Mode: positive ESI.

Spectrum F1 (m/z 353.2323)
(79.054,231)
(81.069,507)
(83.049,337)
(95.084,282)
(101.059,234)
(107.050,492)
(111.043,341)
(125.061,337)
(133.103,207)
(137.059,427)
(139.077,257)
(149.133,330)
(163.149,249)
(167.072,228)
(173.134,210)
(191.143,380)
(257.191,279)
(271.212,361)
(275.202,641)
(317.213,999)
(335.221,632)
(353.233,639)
Ion formula C20H33O5+; adduct and structure open. Confidence 1.00. tR 5.3 min.
Annotated peaks: 79.054 C6H7+; 83.049 C5H7O+; 107.050 C7H7O+; 111.043 C6H7O2+; 125.061 C7H9O2+; 149.133 C11H17+; 163.149 C12H19+; 191.143 C13H19O+; 257.191 C18H25O+; 275.202 C18H27O2+; 317.213 C20H29O3+; 335.221 C20H31O4+; 353.233 C20H33O5+ precursor
Chance of each structure for C20H32O5 [M+H]+: PGI2, CCCCCC(O)C=CC1C(O)CC2OC(=CCCCC(=O)O)CC21 0.23; Prostaglandin H2, CCCCCC(O)C=CC1C2CC(OO2)C1CC=CCCCC(=O)O 0.08; CCCCCC(O)C=CC1C(O)CC2OC(=CCCC(=O)O)CCC21 0.04; other 0.65

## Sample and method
Sample origin: Homo sapiens
MS platform: maXis 4G
Preparation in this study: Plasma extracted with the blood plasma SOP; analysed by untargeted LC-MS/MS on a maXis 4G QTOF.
Material: blood plasma
Clinical group: healthy
Title: Nobel twin study blood plasma
MassIVE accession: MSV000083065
